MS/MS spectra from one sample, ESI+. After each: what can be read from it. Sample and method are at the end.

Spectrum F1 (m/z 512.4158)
71.0647 | 5
71.0688 | 33
89.0603 | 32 <C4H9O2+>
133.0862 | 44 <C6H13O3+>
177.1126 | 17 <C8H17O4+>
283.1754 | 13 <C12H27O7+>
327.2011 | 100 <C14H31O8+ (loss of C12H27N)>
ID: Ion C26H58NO8+, likely [M+NH4]+ of C26H54O8; structure open. Class: Organooxygen compounds. It comes off at 24.6 min.
Ranked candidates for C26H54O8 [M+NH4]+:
  Dodecylheptaglycol, CCCCCCCCCCCCOCCOCCOCCOCCOCCOCCOCCO 18%
  CCCCCCCCCCC(C)OCCOCCOCCOCCOCCOCCOCCO (in silico) 7%
  CCCCCCCC(CCCC)OCCOCCOCCOCCOCCOCCOCCO 6%
  other 69%

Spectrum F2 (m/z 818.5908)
184.0732 | 22
633.5818 | 100 <C41H77O4+ (loss of C3H8NO6P)>
ID: Lipid: PS 38:1 (C44H84NO10P, [M+H]+). It comes off at 24.8 min.

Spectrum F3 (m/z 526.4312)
89.0604 | 31
133.0860 | 54
177.1118 | 21
327.2015 | 100 <C14H31O8+ (loss of C13H29N)>
385.2736 | 18
526.4289 | 4 <C27H60NO8+ (precursor)>
ID: Ion C27H60NO8+, likely [M+NH4]+ of C27H56O8; structure open. Class: Organooxygen compounds. It comes off at 24.6 min.
Ranked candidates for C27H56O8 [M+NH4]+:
  CCCCCCCCCCCCCOCCOCCOCCOCCOCCOCCOCCO 19%
  CCCCCCCCCCCC(C)OCCOCCOCCOCCOCCOCCOCCO (in silico) 10%
  other 71%

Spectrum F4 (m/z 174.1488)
72.0451 | 6 <C3H6NO+ (loss of C6H14O)>
72.0815 | 28 <C4H10N+ (loss of C5H10O2)>
98.0971 | 5 <C6H12N+ (loss of C3H8O2)>
114.0917 | 100 <C6H12NO+ (loss of C3H8O)>
116.1077 | 4 <C6H14NO+ (loss of C3H6O)>
132.1021 | 21 <C6H14NO2+ (loss of C3H6)>
139.0753 | 17
156.1386 | 8 <C9H18NO+ (loss of H2O)>
157.0863 | 5
174.1495 | 24 <C9H20NO2+ (precursor)>
ID: Ion C9H20NO2+, likely [M+H]+ of C9H19NO2; structure open. It comes off at 24.7 min.
Ranked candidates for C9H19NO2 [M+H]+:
  CC(=O)CC(C)NC(C)(C)CO (in silico) 14%
  other 86%

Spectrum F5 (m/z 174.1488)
72.0816 | 31 <C4H10N+ (loss of C5H10O2)>
98.0971 | 6 <C6H12N+ (loss of C3H8O2)>
112.1124 | 4 <C7H14N+ (loss of C2H6O2)>
114.0917 | 100 <C6H12NO+ (loss of C3H8O)>
116.1075 | 5 <C6H14NO+ (loss of C3H6O)>
130.1230 | 4 <C7H16NO+ (loss of C2H4O)>
132.1021 | 21 <C6H14NO2+ (loss of C3H6)>
139.0759 | 16
156.1383 | 5 <C9H18NO+ (loss of H2O)>
157.0863 | 10
174.1490 | 25 <C9H20NO2+ (precursor)>
ID: Ion C9H20NO2+, likely [M+H]+ of C9H19NO2; structure open. It comes off at 24.9 min.
Ranked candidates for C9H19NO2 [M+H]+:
  CC(=O)CC(C)NC(C)(C)CO (in silico) 14%
  other 86%

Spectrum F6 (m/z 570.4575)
89.0602 | 49 <C4H9O2+>
133.0862 | 85 <C6H13O3+>
177.1126 | 37 <C8H17O4+>
184.0737 | 5
205.9583 | 5
221.1381 | 7 <C10H21O5+>
327.2026 | 5 <C14H31O8+>
371.2282 | 100 <C16H35O9+ (loss of C13H29N)>
484.9061 | 5
570.4544 | 9 <C29H64NO9+ (precursor)>
ID: Ion C29H64NO9+, likely [M+NH4]+ of C29H60O9; structure open. It comes off at 24.9 min.
Ranked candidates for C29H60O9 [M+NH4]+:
  CCCCCCCCCCCC(C)OCCOCCOCCOCCOCCOCCOCCOCCO 23%
  CCCCCCCCCCCCCOCCOCCOCCOCCOCCOCCOCCOCCO 6%
  CCCCCCC(CCCCCC)OCCOCCOCCOCCOCCOCCOCCOCCO (in silico) 3%
  other 68%

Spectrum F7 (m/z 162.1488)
58.0659 | 7 <C3H8N+ (loss of C5H12O2)>
76.0764 | 7 <C3H10NO+ (loss of C5H10O)>
86.0970 | 10 <C5H12N+ (loss of C3H8O2)>
102.0917 | 9 <C5H12NO+ (loss of C3H8O)>
126.1281 | 12 <C8H16N+ (loss of 2 H2O)>
127.1117 | 10 <C8H15O+ (loss of H2O + NH3)>
144.1384 | 71 <C8H18NO+ (loss of H2O)>
162.1489 | 100 <C8H20NO2+ (precursor)>
ID: The ion is C8H20NO2+. It comes off at 24.7 min.

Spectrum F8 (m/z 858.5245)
184.0733 | 53
207.9982 | 100 <C3H8NNaO6P+>
651.5323 | 9
673.5142 | 30
673.6145 | 5
723.7524 | 5
771.4907 | 5
858.5189 | 17 <C46H78NNaO10P+ (precursor)>
ID: Ion C46H78NNaO10P+, likely [M+Na]+ of C46H78NO10P; structure open. Class: Glycerophospholipids. It comes off at 25.0 min.

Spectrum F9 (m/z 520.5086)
57.0708 | 5 <C4H9+>
133.0860 | 5
177.0547 | 90
195.0658 | 16
213.0759 | 6
233.1176 | 17
264.2683 | 45 <C18H34N+>
280.2641 | 5 <C18H34NO+>
282.2796 | 6 <C18H36NO+>
502.4979 | 43 <C34H64NO+ (loss of H2O)>
520.5089 | 100 <C34H66NO2+ (precursor)>
ID: Level 3: Cer 18:1;O2/16:0 | C34H67NO3 | [M+H-H2O]+. It comes off at 24.8 min.

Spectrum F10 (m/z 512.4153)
89.0603 | 26 <C4H9O2+>
133.0859 | 40 <C6H13O3+>
177.1124 | 16 <C8H17O4+>
327.2008 | 100 <C14H31O8+ (loss of C12H27N)>
ID: Ion C26H58NO8+, likely [M+NH4]+ of C26H54O8; structure open. Class: Organooxygen compounds. It comes off at 24.9 min.
Ranked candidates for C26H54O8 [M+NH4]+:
  Dodecylheptaglycol, CCCCCCCCCCCCOCCOCCOCCOCCOCCOCCOCCO 18%
  CCCCCCCCCCC(C)OCCOCCOCCOCCOCCOCCOCCO (in silico) 7%
  CCCCCCCC(CCCC)OCCOCCOCCOCCOCCOCCOCCO 6%
  other 69%

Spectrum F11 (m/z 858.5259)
184.0735 | 58
207.9982 | 100 <C3H8NNaO6P+>
651.5363 | 9 <C43H71O4+>
673.5150 | 31
673.6116 | 5
723.8284 | 5
771.4928 | 5
858.5228 | 11 <C46H78NNaO10P+ (precursor)>
ID: Ion C46H78NNaO10P+, likely [M+Na]+ of C46H78NO10P; structure open. Class: Glycerophospholipids. It comes off at 24.8 min.

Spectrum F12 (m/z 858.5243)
70.9407 | 21
70.9452 | 15
184.0734 | 50
207.9982 | 100 <C3H8NNaO6P+>
651.5320 | 16
673.5129 | 38
673.6163 | 9
723.7994 | 5
771.4859 | 4
858.5187 | 14 <C46H78NNaO10P+ (precursor)>
ID: Ion C46H78NNaO10P+, likely [M+Na]+ of C46H78NO10P; structure open. Class: Glycerophospholipids. It comes off at 24.6 min.

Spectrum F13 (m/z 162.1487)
58.0659 | 3 <C3H8N+ (loss of C5H12O2)>
76.0764 | 8 <C3H10NO+ (loss of C5H10O)>
86.0971 | 10 <C5H12N+ (loss of C3H8O2)>
88.0762 | 3 <C4H10NO+ (loss of C4H10O)>
102.0918 | 9 <C5H12NO+ (loss of C3H8O)>
126.1279 | 14 <C8H16N+ (loss of 2 H2O)>
127.1118 | 11 <C8H15O+ (loss of H2O + NH3)>
144.1384 | 76 <C8H18NO+ (loss of H2O)>
162.1489 | 100 <C8H20NO2+ (precursor)>
ID: The ion is C8H20NO2+. It comes off at 24.9 min.

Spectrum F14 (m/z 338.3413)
57.0709 | 2 <C4H9+>
69.0706 | 2 <C5H9+>
71.0864 | 3 <C5H11+>
81.0706 | 4 <C6H9+>
83.0862 | 6 <C6H11+>
85.1020 | 1 <C6H13+>
95.0859 | 6 <C7H11+>
97.1018 | 9 <C7H13+>
100.0761 | 2 <C5H10NO+>
109.1016 | 4 <C8H13+>
111.0809 | 1 <C7H11O+>
111.1171 | 5 <C8H15+>
114.0916 | 3 <C6H12NO+>
121.1013 | 3 <C9H13+>
123.1171 | 2 <C9H15+>
125.0960 | 1 <C8H13O+>
125.1330 | 3 <C9H17+>
128.1072 | 3 <C7H14NO+>
135.1170 | 4 <C10H15+>
137.1328 | 2 <C10H17+>
142.1229 | 3 <C8H16NO+ (loss of C14H28)>
149.1325 | 4 <C11H17+ (loss of C11H27NO)>
156.1383 | 1 <C9H18NO+ (loss of C13H26)>
163.1483 | 3 <C12H19+ (loss of C10H25NO)>
170.1538 | 1 <C10H20NO+ (loss of C12H24)>
184.1693 | 3 <C11H22NO+ (loss of C11H22)>
198.1859 | 3 <C12H24NO+ (loss of C10H20)>
212.2012 | 1 <C13H26NO+ (loss of C9H18)>
226.2161 | 1 <C14H28NO+ (loss of C8H16)>
237.2224 | 1
240.2326 | 2 <C15H30NO+ (loss of C7H14)>
254.2478 | 3 <C16H32NO+ (loss of C6H12)>
282.2794 | 1 <C18H36NO+ (loss of C4H8)>
303.3048 | 16 <C22H39+ (loss of H2O + NH3)>
321.3153 | 27 <C22H41O+ (loss of NH3)>
338.3416 | 100 <C22H44NO+ (precursor)>
ID: Ion C22H44NO+, likely [M+H]+ of C22H43NO; structure open. Class: Fatty Acyls. It comes off at 24.7 min.

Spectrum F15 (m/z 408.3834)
168.1384 | 9 <C10H18NO+>
195.1234 | 39
199.9965 | 8
264.2686 | 16 <C18H34N+ (loss of C8H16O2)>
390.3725 | 58 <C26H48NO+ (loss of H2O)>
408.3844 | 100 <C26H50NO2+ (precursor)>
ID: The ion is C26H50NO2+. It comes off at 24.8 min.

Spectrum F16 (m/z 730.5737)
184.0736 | 5
339.2897 | 100 <C21H39O3+>
364.2623 | 12
367.3215 | 38 <C23H43O3+>
392.2924 | 25 <C20H43NO4P+>
589.5521 | 4
ID: The ion is C41H81NO7P+. Class: Glycerophospholipids. It comes off at 24.6 min.

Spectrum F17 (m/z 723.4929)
120.9664 | 18
603.5348 | 44 <C37H72NaO4+ (loss of C2HO4P)>
625.5165 | 100 <C39H70NaO4+ (loss of H3PO4)>
723.4940 | 38 <C39H73NaO8P+ (precursor)>
ID: Ion C39H73NaO8P+, likely [M+Na]+ of C39H73O8P; structure open. Class: Glycerophospholipids. It comes off at 24.8 min.

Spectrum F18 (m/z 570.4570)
89.0601 | 45 <C4H9O2+>
133.0860 | 69 <C6H13O3+>
177.1121 | 45 <C8H17O4+>
221.1369 | 5
249.0752 | 4
283.1748 | 8 <C12H27O7+>
294.1262 | 5
327.2003 | 4 <C14H31O8+>
346.6737 | 4
371.2276 | 100 <C16H35O9+ (loss of C13H29N)>
408.0952 | 5
449.5067 | 5
570.4548 | 5 <C29H64NO9+ (precursor)>
ID: Ion C29H64NO9+, likely [M+NH4]+ of C29H60O9; structure open. It comes off at 24.6 min.
Ranked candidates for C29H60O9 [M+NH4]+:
  CCCCCCCCCCCC(C)OCCOCCOCCOCCOCCOCCOCCOCCO 23%
  CCCCCCCCCCCCCOCCOCCOCCOCCOCCOCCOCCOCCO 6%
  CCCCCCC(CCCCCC)OCCOCCOCCOCCOCCOCCOCCOCCO (in silico) 3%
  other 68%

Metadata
Organism: Mus musculus
Instrument: Q Exactive
Genotype: wild type
Material: whole brain
Extract: chloroform lipid extract, 3x diluted
Title: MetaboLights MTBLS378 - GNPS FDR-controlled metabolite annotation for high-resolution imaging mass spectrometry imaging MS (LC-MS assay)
Keywords: GNPS Metabolomics MetaboLights
